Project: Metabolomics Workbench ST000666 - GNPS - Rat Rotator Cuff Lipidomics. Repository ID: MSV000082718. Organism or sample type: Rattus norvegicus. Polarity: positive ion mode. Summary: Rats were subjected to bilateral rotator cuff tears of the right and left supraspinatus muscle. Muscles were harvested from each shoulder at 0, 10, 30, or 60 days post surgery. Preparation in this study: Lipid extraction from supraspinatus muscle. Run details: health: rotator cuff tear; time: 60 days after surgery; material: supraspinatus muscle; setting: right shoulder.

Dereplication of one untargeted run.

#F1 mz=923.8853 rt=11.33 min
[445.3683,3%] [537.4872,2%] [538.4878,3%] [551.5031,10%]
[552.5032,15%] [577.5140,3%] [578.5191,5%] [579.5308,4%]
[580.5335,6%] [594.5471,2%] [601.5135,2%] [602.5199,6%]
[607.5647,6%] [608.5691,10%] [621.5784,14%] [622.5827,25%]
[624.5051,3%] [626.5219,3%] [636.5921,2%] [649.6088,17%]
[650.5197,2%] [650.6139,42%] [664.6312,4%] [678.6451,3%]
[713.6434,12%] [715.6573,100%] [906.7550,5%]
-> No annotation.

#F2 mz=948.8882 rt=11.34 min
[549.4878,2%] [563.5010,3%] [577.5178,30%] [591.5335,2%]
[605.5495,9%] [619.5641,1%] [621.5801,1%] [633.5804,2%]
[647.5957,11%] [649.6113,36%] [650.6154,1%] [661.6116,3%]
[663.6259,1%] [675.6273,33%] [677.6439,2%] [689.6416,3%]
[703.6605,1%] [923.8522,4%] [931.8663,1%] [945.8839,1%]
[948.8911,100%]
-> Level 3: TG 57:1 | C60H114O6 | [M+NH4]+.
Fragment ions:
  948.8911 C60H118NO6+ (precursor)
  689.6416 C45H85O4+
  677.6439 C44H85O4+
  675.6273 C44H83O4+
  661.6116 C43H81O4+
  649.6113 C42H81O4+
  647.5957 C42H79O4+
  633.5804 C41H77O4+
  605.5495 C39H73O4+
  591.5335 C38H71O4+
  577.5178 C37H69O4+
  563.5010 C36H67O4+
  549.4878 C35H65O4+

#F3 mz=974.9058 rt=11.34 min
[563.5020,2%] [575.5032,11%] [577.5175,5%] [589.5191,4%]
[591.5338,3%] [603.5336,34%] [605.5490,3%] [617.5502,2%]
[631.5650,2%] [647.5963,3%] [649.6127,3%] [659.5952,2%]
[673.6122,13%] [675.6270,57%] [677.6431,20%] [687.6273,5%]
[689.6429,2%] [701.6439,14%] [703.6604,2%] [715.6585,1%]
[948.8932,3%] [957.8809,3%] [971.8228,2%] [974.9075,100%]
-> triacylglycerol; TG 59:2; C62H116O6; [M+NH4]+. Sum composition; the individual chains are not resolved.
Fragment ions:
  974.9075 C62H120NO6+ (precursor)
  957.8809 C62H117O6+ loss of NH3
  948.8932 C60H118NO6+ loss of C2H2
  701.6439 C46H85O4+
  687.6273 C45H83O4+
  677.6431 C44H85O4+
  675.6270 C44H83O4+
  673.6122 C44H81O4+
  649.6127 C42H81O4+
  647.5963 C42H79O4+
  605.5490 C39H73O4+
  603.5336 C39H71O4+
  591.5338 C38H71O4+
  589.5191 C38H69O4+
  577.5175 C37H69O4+
  575.5032 C37H67O4+

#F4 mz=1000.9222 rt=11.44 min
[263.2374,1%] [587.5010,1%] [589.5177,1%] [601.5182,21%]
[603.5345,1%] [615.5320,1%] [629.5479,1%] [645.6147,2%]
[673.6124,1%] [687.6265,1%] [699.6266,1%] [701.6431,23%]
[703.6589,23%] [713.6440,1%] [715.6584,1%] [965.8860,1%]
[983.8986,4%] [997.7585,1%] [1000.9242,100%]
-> Level 3: TG 61:3 | C64H118O6 | [M+NH4]+.
Fragment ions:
  1000.9242 C64H122NO6+ (precursor)
  983.8986 C64H119O6+ loss of NH3
  703.6589 C46H87O4+
  701.6431 C46H85O4+
  673.6124 C44H81O4+
  645.6147 C43H81O3+
  629.5479 C41H73O4+
  601.5182 C39H69O4+

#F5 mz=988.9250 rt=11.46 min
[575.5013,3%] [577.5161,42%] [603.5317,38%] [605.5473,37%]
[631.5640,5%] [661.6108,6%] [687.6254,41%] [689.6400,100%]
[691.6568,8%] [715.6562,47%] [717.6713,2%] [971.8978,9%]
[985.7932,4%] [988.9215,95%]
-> Lipid: TG 60:2 (C63H118O6, [M+NH4]+).
Fragment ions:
  988.9215 C63H122NO6+ (precursor)
  971.8978 C63H119O6+ loss of NH3
  715.6562 C47H87O4+
  691.6568 C45H87O4+
  687.6254 C45H83O4+
  661.6108 C43H81O4+
  631.5640 C41H75O4+
  605.5473 C39H73O4+
  603.5317 C39H71O4+
  577.5161 C37H69O4+

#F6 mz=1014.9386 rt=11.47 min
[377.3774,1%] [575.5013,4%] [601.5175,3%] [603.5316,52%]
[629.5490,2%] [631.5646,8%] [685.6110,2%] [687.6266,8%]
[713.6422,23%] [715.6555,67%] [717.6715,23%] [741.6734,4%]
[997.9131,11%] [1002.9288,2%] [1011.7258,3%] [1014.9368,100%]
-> Lipid: TG 62:3 (C65H120O6, [M+NH4]+).
Fragment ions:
  1014.9368 C65H124NO6+ (precursor)
  997.9131 C65H121O6+ loss of NH3
  741.6734 C49H89O4+
  713.6422 C47H85O4+
  687.6266 C45H83O4+
  631.5646 C41H75O4+
  603.5316 C39H71O4+
  601.5175 C39H69O4+
  575.5013 C37H67O4+

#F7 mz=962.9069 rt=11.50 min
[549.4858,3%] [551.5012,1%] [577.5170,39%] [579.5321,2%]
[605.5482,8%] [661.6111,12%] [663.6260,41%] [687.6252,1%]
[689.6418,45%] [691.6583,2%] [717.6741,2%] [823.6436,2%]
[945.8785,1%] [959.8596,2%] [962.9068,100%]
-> triacylglycerol; TG 58:1; C61H116O6; [M+NH4]+.
Fragment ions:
  962.9068 C61H120NO6+ (precursor)
  717.6741 C47H89O4+
  691.6583 C45H87O4+
  689.6418 C45H85O4+
  663.6260 C43H83O4+
  661.6111 C43H81O4+
  605.5482 C39H73O4+
  577.5170 C37H69O4+
  549.4858 C35H65O4+

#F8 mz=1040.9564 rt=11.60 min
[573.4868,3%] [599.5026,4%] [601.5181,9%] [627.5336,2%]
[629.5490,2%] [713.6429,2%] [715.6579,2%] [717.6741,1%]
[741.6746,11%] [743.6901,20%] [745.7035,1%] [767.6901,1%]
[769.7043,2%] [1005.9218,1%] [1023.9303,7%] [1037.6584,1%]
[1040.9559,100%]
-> C67H126NO6+; most likely C67H122O6 as [M+NH4]+. No structure assigned. Class: Glycerolipids. Estimated probability 0.93.
Fragment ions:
  1040.9559 C67H126NO6+ (precursor)
  1023.9303 C67H123O6+ loss of NH3
  769.7043 C51H93O4+
  767.6901 C51H91O4+
  745.7035 C49H93O4+
  743.6901 C49H91O4+
  741.6746 C49H89O4+
  715.6579 C47H87O4+
  713.6429 C47H85O4+
  629.5490 C41H73O4+
  627.5336 C41H71O4+
  601.5181 C39H69O4+
  599.5026 C39H67O4+
  573.4868 C37H65O4+

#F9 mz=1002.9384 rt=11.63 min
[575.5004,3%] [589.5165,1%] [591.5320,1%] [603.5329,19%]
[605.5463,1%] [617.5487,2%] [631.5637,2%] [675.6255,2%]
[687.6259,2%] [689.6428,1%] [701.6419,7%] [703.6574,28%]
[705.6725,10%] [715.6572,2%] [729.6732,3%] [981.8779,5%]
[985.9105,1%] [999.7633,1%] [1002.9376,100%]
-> triacylglycerol; TG 61:2; C64H120O6; [M+NH4]+.
Fragment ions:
  1002.9376 C64H124NO6+ (precursor)
  729.6732 C48H89O4+
  715.6572 C47H87O4+
  705.6725 C46H89O4+
  703.6574 C46H87O4+
  701.6419 C46H85O4+
  687.6259 C45H83O4+
  675.6255 C44H83O4+
  631.5637 C41H75O4+
  617.5487 C40H73O4+
  603.5329 C39H71O4+
  589.5165 C38H69O4+

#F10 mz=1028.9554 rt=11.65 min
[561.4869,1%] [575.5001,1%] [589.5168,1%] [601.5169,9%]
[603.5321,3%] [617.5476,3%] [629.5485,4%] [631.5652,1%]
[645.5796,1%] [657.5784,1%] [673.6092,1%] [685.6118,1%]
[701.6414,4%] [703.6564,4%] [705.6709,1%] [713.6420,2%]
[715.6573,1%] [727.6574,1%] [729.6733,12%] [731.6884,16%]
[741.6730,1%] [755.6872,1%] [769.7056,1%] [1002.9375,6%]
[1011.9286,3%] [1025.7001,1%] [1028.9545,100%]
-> Composition C66H126NO6+; not identified further. Class: Glycerolipids. Estimated probability 0.99.
Fragment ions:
  1028.9545 C66H126NO6+ (precursor)
  1011.9286 C66H123O6+ loss of NH3
  1002.9375 C64H124NO6+ loss of C2H2
  769.7056 C51H93O4+
  741.6730 C49H89O4+
  731.6884 C48H91O4+
  729.6733 C48H89O4+
  727.6574 C48H87O4+
  715.6573 C47H87O4+
  713.6420 C47H85O4+
  703.6564 C46H87O4+
  701.6414 C46H85O4+
  685.6118 C45H81O4+
  657.5784 C43H77O4+
  645.5796 C42H77O4+
  629.5485 C41H73O4+
  617.5476 C40H73O4+
  603.5321 C39H71O4+
  601.5169 C39H69O4+
  589.5168 C38H69O4+

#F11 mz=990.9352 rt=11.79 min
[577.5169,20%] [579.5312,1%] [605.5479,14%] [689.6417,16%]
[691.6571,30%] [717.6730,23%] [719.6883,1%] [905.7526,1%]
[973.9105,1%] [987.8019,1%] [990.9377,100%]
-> Level 3: TG 60:1 | C63H120O6 | [M+NH4]+.
Fragment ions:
  990.9377 C63H124NO6+ (precursor)
  717.6730 C47H89O4+
  691.6571 C45H87O4+
  689.6417 C45H85O4+
  605.5479 C39H73O4+
  577.5169 C37H69O4+

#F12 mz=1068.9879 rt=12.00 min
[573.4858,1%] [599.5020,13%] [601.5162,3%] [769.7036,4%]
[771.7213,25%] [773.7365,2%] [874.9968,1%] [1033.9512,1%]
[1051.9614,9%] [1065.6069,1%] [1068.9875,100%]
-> C69H130NO6+; most likely C69H126O6 as [M+NH4]+. No structure assigned. Class: Glycerolipids. Estimated probability 0.91.
Fragment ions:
  1068.9875 C69H130NO6+ (precursor)
  1051.9614 C69H127O6+ loss of NH3
  773.7365 C51H97O4+
  771.7213 C51H95O4+
  769.7036 C51H93O4+
  601.5162 C39H69O4+
  599.5020 C39H67O4+

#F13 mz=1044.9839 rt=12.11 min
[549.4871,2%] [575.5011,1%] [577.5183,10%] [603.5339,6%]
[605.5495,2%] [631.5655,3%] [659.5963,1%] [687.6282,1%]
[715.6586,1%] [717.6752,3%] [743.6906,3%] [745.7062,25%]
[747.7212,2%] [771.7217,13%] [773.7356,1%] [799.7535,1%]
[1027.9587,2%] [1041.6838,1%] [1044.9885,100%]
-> Composition C67H130NO6+; not identified further. Class: Glycerolipids. Estimated probability 0.99.
Fragment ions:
  1044.9885 C67H130NO6+ (precursor)
  1027.9587 C67H127O6+ loss of NH3
  799.7535 C53H99O4+
  773.7356 C51H97O4+
  771.7217 C51H95O4+
  747.7212 C49H95O4+
  745.7062 C49H93O4+
  743.6906 C49H91O4+
  717.6752 C47H89O4+
  631.5655 C41H75O4+
  605.5495 C39H73O4+
  603.5339 C39H71O4+
  577.5183 C37H69O4+

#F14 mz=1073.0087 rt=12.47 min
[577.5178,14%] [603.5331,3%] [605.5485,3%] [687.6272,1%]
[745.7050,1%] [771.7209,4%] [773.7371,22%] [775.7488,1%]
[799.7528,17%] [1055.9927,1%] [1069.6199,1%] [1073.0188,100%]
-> Not annotated.

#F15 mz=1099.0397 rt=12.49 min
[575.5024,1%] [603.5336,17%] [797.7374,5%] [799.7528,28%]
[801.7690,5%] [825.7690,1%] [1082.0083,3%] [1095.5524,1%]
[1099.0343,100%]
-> C71H136NO6+; most likely C71H132O6 as [M+NH4]+. No structure assigned. Class: Glycerolipids. Estimated probability 0.98.
Fragment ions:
  1099.0343 C71H136NO6+ (precursor)
  1082.0083 C71H133O6+ loss of NH3
  801.7690 C53H101O4+
  799.7528 C53H99O4+
  797.7374 C53H97O4+

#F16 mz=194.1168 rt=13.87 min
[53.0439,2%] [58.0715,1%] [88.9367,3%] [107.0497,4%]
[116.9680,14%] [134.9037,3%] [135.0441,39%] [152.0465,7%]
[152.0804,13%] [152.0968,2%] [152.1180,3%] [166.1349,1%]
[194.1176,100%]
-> Composition C11H16NO2+; not identified further. Estimated probability 0.99.
Fragment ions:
  194.1176 C11H16NO2+ (precursor)
  135.0441 C8H7O2+ loss of C3H9N
  107.0497 C7H7O+ loss of C4H9NO
